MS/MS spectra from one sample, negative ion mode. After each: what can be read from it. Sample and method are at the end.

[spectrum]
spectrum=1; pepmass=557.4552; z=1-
110.9751 | 3.3
275.1998 | 3.0
277.2159 | 29.5 C18H29O2-
277.3036 | 3.1
279.2316 | 100.0 C18H31O2-
281.2477 | 3.3
471.0512 | 3.0
557.4557 | 9.9 C36H61O4- (precursor)
Call: Ion formula C36H61O4-; adduct and structure open. Class: Fatty Acyls. Confidence 1.00. Retention time: 5.9 min. Collision energy 35.

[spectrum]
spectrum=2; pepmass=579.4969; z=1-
279.2314 | 3.6
281.2473 | 100.0 C18H33O2-
297.2420 | 78.7 C18H33O3-
315.2525 | 13.7 C18H35O4-
579.4972 | 65.6 C36H67O5- (precursor)
Call: Ion formula C36H67O5-; adduct and structure open. Class: Fatty Acyls. Confidence 0.92. Retention time: 5.4 min. Collision energy 35.

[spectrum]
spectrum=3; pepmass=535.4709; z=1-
89.0239 | 5.1 C3H5O3-
253.2160 | 100.0 C16H29O2-
281.2471 | 35.1 C18H33O2-
299.2577 | 16.6 C18H35O3-
535.4706 | 73.0 C34H63O4- (precursor)
Call: Ion formula C34H63O4-; adduct and structure open. Class: Fatty Acyls. Confidence 0.99. Retention time: 6.9 min. Collision energy 35.

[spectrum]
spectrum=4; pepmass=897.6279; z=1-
112.9849 | 100.0 C2H2NaO4-
149.8662 | 7.6
162.8391 | 7.0
177.1180 | 7.0
441.6518 | 12.6
443.9792 | 9.9
444.7833 | 10.8
629.3261 | 11.9
719.3745 | 10.7
769.6192 | 65.4
Call: Ion formula C47H91N2NaO10P-; adduct and structure open. This ion alone may not settle the call. Confidence 0.92. Retention time: 8.4 min. Collision energy 35.

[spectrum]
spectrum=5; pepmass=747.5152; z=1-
128.8737 | 4.4
190.0435 | 4.4
210.0633 | 5.8
242.9161 | 5.1
255.2314 | 63.5 C16H31O2-
267.3258 | 4.7
281.2468 | 40.6 C18H33O2-
312.0746 | 5.0
687.5387 | 14.6
747.5164 | 100.0 C40H76O10P- (precursor)
Call: Ion C40H76O10P-, likely [M-H]- of C40H77O10P; structure open. Class: Glycerophospholipids. Confidence 0.94. Retention time: 6.1 min. Collision energy 35.

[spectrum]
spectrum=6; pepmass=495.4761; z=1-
227.2006 | 35.3 C14H27O2-
255.2317 | 75.1 C16H31O2-
495.4761 | 100.0 C32H63O3- (precursor)
Call: Ion C32H63O3-, likely [M-H]- of C32H64O3; structure open. Class: Fatty Acyls. Confidence 0.92. Retention time: 7.3 min. Collision energy 35.
Candidates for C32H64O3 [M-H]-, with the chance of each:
- 12-hydroxyoctadecyl tetradecanoate, CCCCCCCCCCCCCC(=O)OCCCCCCCCCCCC(O)CCCCCC 0.06
- 7-hydroxyoctadecyl tetradecanoate, CCCCCCCCCCCCCC(=O)OCCCCCCC(O)CCCCCCCCCCC 0.04
- something else 0.90

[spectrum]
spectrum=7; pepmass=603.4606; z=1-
107.1339 | 3.2
116.0950 | 3.7
142.1305 | 3.4
277.2160 | 22.6 C18H29O2-
279.2315 | 100.0 C18H31O2-
295.2266 | 12.7 C18H31O3-
451.4659 | 3.4
557.4554 | 44.3 C36H61O4- (loss of CH2O2)
591.1727 | 3.4
Call: Ion formula C37H63O6-; adduct and structure open. Class: Fatty Acyls. Confidence 0.99. Retention time: 5.8 min. Collision energy 35.

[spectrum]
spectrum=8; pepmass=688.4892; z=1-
227.2005 | 6.9 C14H27O2-
241.2150 | 7.3 C15H29O2-
253.2157 | 100.0 C16H29O2-
255.2312 | 63.6 C16H31O2-
267.2311 | 18.6 C17H31O2-
462.2836 | 21.0
512.6111 | 6.2
552.3342 | 49.5
642.3845 | 28.5
688.4893 | 93.3 C37H71NO8P- (precursor)
Call: Ion C37H71NO8P-, likely [M-H]- of C37H72NO8P; structure open. Class: Glycerophospholipids. Confidence 0.98. Retention time: 6.7 min. Collision energy 35.

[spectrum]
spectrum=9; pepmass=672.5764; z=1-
153.0672 | 5.9
176.9721 | 6.3
253.2531 | 7.7 C17H33O-
255.2323 | 5.9 C16H31O2-
276.2332 | 5.4 C18H30NO-
281.2836 | 9.9 C19H37O-
299.2570 | 6.4 C18H35O3-
327.2889 | 6.4 C20H39O3-
382.3311 | 7.6 C23H44NO3-
626.5704 | 100.0 C38H76NO5- (loss of CH2O2)
Call: Ion formula C39H78NO7-; adduct and structure open. Class: Sphingolipids. Confidence 1.00. Retention time: 8.6 min. Collision energy 35.

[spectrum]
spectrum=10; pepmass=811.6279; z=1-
125.0964 | 66.8 C8H13O-
187.0964 | 13.2 C9H15O4-
255.2314 | 31.7 C16H31O2-
261.1332 | 10.2 C12H21O6-
283.2628 | 31.1 C18H35O2-
499.3615 | 27.8 C28H51O7-
527.3929 | 18.8 C30H55O7-
705.4916 | 5.2
744.7337 | 4.5
765.6221 | 100.0 C46H85O8- (loss of CH2O2)
Call: Ion formula C47H87O10-; adduct and structure open. Class: Glycerolipids. Confidence 0.99. Retention time: 9.1 min. Collision energy 35.

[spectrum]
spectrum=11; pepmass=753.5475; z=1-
125.0964 | 52.8 C8H13O-
187.0964 | 28.9 C9H15O4-
227.2002 | 31.6 C14H27O2-
243.1222 | 19.8 C12H19O5-
255.2315 | 56.1 C16H31O2-
261.1328 | 14.8 C12H21O6-
471.3312 | 34.6 C26H47O7-
499.3618 | 45.6 C28H51O7-
619.4043 | 8.4
709.5594 | 100.0 C42H77O8- (loss of CO2)
Call: Ion formula C43H77O10-; adduct and structure open. Class: Glycerolipids. Confidence 0.95. Retention time: 7.6 min. Collision energy 35.

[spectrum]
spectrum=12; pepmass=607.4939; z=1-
219.1381 | 9.4 C14H19O2-
223.1330 | 19.4 C13H19O3-
247.1329 | 14.6 C15H19O3-
279.2318 | 33.2 C18H31O2-
281.2473 | 100.0 C18H33O2-
291.1225 | 16.2
297.2425 | 7.9 C18H33O3-
337.1642 | 54.7
504.3435 | 10.0
561.4861 | 64.8 C36H65O4- (loss of CH2O2)
Call: Ion formula C37H67O6-; adduct and structure open. Class: Fatty Acyls. Confidence 0.98. Retention time: 7.3 min. Collision energy 35.

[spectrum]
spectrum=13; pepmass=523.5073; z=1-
86.0569 | 3.0
237.2204 | 4.0 C16H29O-
255.2314 | 94.4 C16H31O2-
276.9485 | 3.0
283.2627 | 15.2 C18H35O2-
504.7290 | 3.0
523.5074 | 100.0 C34H67O3- (precursor)
Call: Ion C34H67O3-, likely [M-H]- of C34H68O3; structure open. Class: Fatty Acyls. Confidence 0.96. Retention time: 8.3 min. Collision energy 35.
Candidates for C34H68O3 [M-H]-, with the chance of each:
- 12-hydroxyoctadecyl hexadecanoate, CCCCCCCCCCCCCCCC(=O)OCCCCCCCCCCCC(O)CCCCCC 0.07
- 7-hydroxyoctadecyl hexadecanoate, CCCCCCCCCCCCCCCC(=O)OCCCCCCC(O)CCCCCCCCCCC 0.06
- something else 0.87

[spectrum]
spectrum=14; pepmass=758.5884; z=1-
112.9848 | 100.0 C2H2NaO4-
139.0061 | 10.5
232.9301 | 7.5
247.7493 | 6.8
273.2150 | 7.6
324.7663 | 7.3
344.7124 | 6.9
375.4166 | 7.3
580.3607 | 9.7
712.4570 | 10.9
Call: Ion formula C44H81NNaO7-; adduct and structure open. This ion alone may not settle the call. Confidence 0.98. Retention time: 9.3 min. Collision energy 35.

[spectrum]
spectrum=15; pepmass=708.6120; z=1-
129.1209 | 4.2
145.9751 | 4.2
237.2219 | 7.0 C16H29O-
332.0768 | 4.5
388.3596 | 13.0 C26H46NO-
404.3541 | 5.4 C26H46NO2-
644.5987 | 6.5 C42H78NO3- (loss of CH2O2 + H2O)
658.2973 | 5.8
662.6123 | 100.0 C42H80NO4- (loss of CH2O2)
Call: Ion C43H82NO6-, likely [M+HCOO]- of C42H81NO4; structure open. Class: Sphingolipids. Confidence 0.94. Retention time: 6.8 min. Collision energy 35.

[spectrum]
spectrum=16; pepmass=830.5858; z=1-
125.0965 | 19.7 C8H13O-
220.1454 | 21.0
221.1533 | 55.2 C14H21O2-
236.1041 | 62.8 C9H19NO4P-
279.2312 | 76.7 C18H31O2-
281.2467 | 30.1 C18H33O2-
283.2631 | 18.3 C18H35O2-
293.1740 | 58.1 C17H25O4-
770.5675 | 100.0 C43H81NO8P- (loss of C2H4O2)
830.5817 | 77.6 C45H85NO10P- (precursor)
Call: phosphatidylcholine; PC 36:2; C44H84NO8P; [M+HCOO]-. Only the total of carbons and double bonds is known. Retention time: 7.8 min. Collision energy 35.

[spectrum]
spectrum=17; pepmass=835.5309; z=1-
105.9191 | 6.4
138.9184 | 8.2
241.0106 | 9.1 C6H10O8P-
255.2310 | 19.1 C16H31O2-
281.2464 | 19.2 C18H33O2-
314.2935 | 10.4
624.3538 | 11.3
699.5581 | 22.2
789.5907 | 18.5
835.5305 | 100.0 C43H80O13P- (precursor)
Call: [M-H]- of PI 16:0_18:1, C43H81O13P (rule-based lipid annotation). Chain lengths come from the fragments; sn-positions and double-bond positions are open. Retention time: 5.9 min. Collision energy 35.

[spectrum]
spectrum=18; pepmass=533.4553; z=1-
101.0214 | 7.6
196.9074 | 9.7
214.0306 | 8.8
233.9288 | 7.8
253.2160 | 100.0 C16H29O2-
279.2321 | 47.7 C18H31O2-
297.2415 | 12.0 C18H33O3-
469.2112 | 10.5
533.4559 | 45.7 C34H61O4- (precursor)
Call: Ion formula C34H61O4-; adduct and structure open. Class: Fatty Acyls. Confidence 1.00. Retention time: 6.1 min. Collision energy 35.

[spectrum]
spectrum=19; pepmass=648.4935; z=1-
112.0510 | 4.2 C4H6N3O-
469.4028 | 6.2
481.4026 | 12.6
560.4661 | 6.1
602.4879 | 100.0 C36H64N3O4- (loss of CH2O2)
648.4936 | 16.8 C37H66N3O6- (precursor)
Call: Ion formula C37H66N3O6-; adduct and structure open. Class: Prenol lipids. Confidence 0.99. Retention time: 6.4 min. Collision energy 35.

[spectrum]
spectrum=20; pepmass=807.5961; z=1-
125.0964 | 56.6 C8H13O-
187.0964 | 24.4 C9H15O4-
243.1222 | 13.6 C12H19O5-
253.2156 | 35.6 C16H29O2-
261.1326 | 15.2 C12H21O6-
281.2468 | 46.8 C18H33O2-
497.3456 | 27.2 C28H49O7-
525.3766 | 36.4 C30H53O7-
629.5183 | 10.1 C40H69O5-
761.5894 | 100.0 C46H81O8- (loss of CH2O2)
Call: Ion formula C47H83O10-; adduct and structure open. Class: Glycerolipids. This ion alone may not settle the call. Confidence 0.95. Retention time: 7.7 min. Collision energy 35.

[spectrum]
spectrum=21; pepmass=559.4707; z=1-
112.9848 | 41.7
277.2159 | 28.2 C18H29O2-
279.2315 | 40.2 C18H31O2-
281.2472 | 100.0 C18H33O2-
295.2265 | 6.8 C18H31O3-
297.2411 | 4.0
559.4711 | 24.6 C36H63O4- (precursor)
Call: Ion formula C36H63O4-; adduct and structure open. Class: Fatty Acyls. Confidence 1.00. Retention time: 6.7 min. Collision energy 35.

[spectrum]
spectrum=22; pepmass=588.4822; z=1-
104.8631 | 4.4
112.9852 | 4.4
197.1900 | 10.3 C13H25O-
213.8168 | 4.1
243.1955 | 18.0 C14H27O3-
255.2320 | 8.4 C16H31O2-
286.2371 | 4.6 C16H32NO3-
298.2368 | 8.7 C17H32NO3-
542.4775 | 100.0 C32H64NO5- (loss of CH2O2)
575.4640 | 4.3
Call: Ion formula C33H66NO7-; adduct and structure open. Class: Sphingolipids. Confidence 1.00. Retention time: 5.8 min. Collision energy 35.

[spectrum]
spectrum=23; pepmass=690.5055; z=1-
140.0109 | 28.6 C2H7NO4P-
183.9754 | 9.6
255.2312 | 100.0 C16H31O2-
352.3362 | 9.8
445.7515 | 10.0
460.1436 | 9.6
505.1917 | 10.5
554.3353 | 15.2
644.3846 | 13.1
690.5027 | 48.2 C37H73NO8P- (precursor)
Call: phosphatidylethanolamine; PE 16:0_16:0; C37H74NO8P; [M-H]-. The spectrum gives chain length, not branching or attachment site. Retention time: 7.6 min. Collision energy 35.

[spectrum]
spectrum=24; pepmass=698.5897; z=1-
102.0917 | 5.9 C5H12NO-
155.0878 | 5.8
193.7894 | 6.4
264.0936 | 5.7
309.3166 | 9.2 C21H41O-
355.3221 | 14.5 C22H43O3-
398.3652 | 7.4 C24H48NO3-
410.3632 | 6.9 C25H48NO3-
452.3028 | 6.4
652.5906 | 100.0 C40H78NO5- (loss of CH2O2)
Call: Ion C41H80NO7-, likely [M+HCOO]- of C40H79NO5; structure open. Class: Sphingolipids. Confidence 0.96. Retention time: 9.0 min. Collision energy 35.

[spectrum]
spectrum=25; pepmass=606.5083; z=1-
100.9332 | 5.3
103.8860 | 5.4
203.0725 | 5.0
237.2213 | 5.8 C16H29O-
263.2370 | 4.9 C18H31O-
304.2629 | 22.2 C20H34NO-
480.2946 | 9.1
512.4821 | 5.4 C35H62NO- (loss of C2H6O4)
530.4940 | 9.3 C35H64NO2- (loss of C2H4O3)
560.5026 | 100.0 C36H66NO3- (loss of CH2O2)
Call: Ion formula C37H68NO5-; adduct and structure open. Class: Sphingolipids. Confidence 1.00. Retention time: 7.1 min. Collision energy 35.

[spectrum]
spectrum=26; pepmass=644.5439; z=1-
174.9548 | 5.7
253.2525 | 11.9 C17H33O-
299.2571 | 9.0 C18H35O3-
304.9120 | 10.9
466.2717 | 6.2
508.3256 | 20.1
598.3731 | 20.2
598.4255 | 6.6
598.5390 | 100.0 C36H72NO5- (loss of CH2O2)
624.6296 | 5.5
Call: Ion formula C37H74NO7-; adduct and structure open. Class: Sphingolipids. Confidence 0.99. Retention time: 7.8 min. Collision energy 35.

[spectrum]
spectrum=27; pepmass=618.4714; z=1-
117.8671 | 5.4
122.1056 | 5.8
435.7377 | 5.4
454.5514 | 5.5
480.2982 | 13.0
482.2958 | 23.5
483.4211 | 5.9 C33H55O2-
572.3447 | 24.5
572.4663 | 100.0 C36H62NO4- (loss of CH2O2)
618.4724 | 16.2 C37H64NO6- (precursor)
Call: Ion formula C37H64NO6-; adduct and structure open. Confidence 0.96. Retention time: 7.0 min. Collision energy 35.

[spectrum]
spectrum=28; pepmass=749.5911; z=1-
109.0652 | 3.7 C7H9O-
111.0807 | 83.5 C7H11O-
173.0807 | 27.7 C8H13O4-
229.1066 | 15.5 C11H17O5-
247.1171 | 18.2 C11H19O6-
255.2314 | 48.9 C16H31O2-
281.2469 | 61.9 C18H33O2-
485.3460 | 51.9 C27H49O7-
511.3619 | 42.2 C29H51O7-
749.5905 | 100.0 C45H81O8- (precursor)
Call: Ion C45H81O8-, likely [M-H]- of C45H82O8; structure open. Confidence 0.99. Retention time: 8.1 min. Collision energy 35.

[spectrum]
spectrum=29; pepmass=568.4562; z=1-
73.1006 | 6.8 C5H13-
225.1854 | 9.4 C14H25O2-
268.2259 | 10.3 C16H30NO2-
315.0760 | 9.0
342.0350 | 8.2
522.4507 | 100.0 C32H60NO4- (loss of CH2O2)
Call: Ion formula C33H62NO6-; adduct and structure open. Confidence 1.00. Retention time: 5.6 min. Collision energy 35.

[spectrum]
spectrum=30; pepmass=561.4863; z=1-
279.2316 | 100.0 C18H31O2-
281.2472 | 23.4 C18H33O2-
299.2578 | 19.6 C18H35O3-
561.4864 | 68.3 C36H65O4- (precursor)
Call: Ion formula C36H65O4-; adduct and structure open. Class: Fatty Acyls. Confidence 0.99. Retention time: 7.0 min. Collision energy 35.

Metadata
Mass spectrometer: Obitrap ID-X Tribrid
Method: HILIC, negative ESI, metabolomics
Run type: pooled QC
This injection: material: Bone
Study: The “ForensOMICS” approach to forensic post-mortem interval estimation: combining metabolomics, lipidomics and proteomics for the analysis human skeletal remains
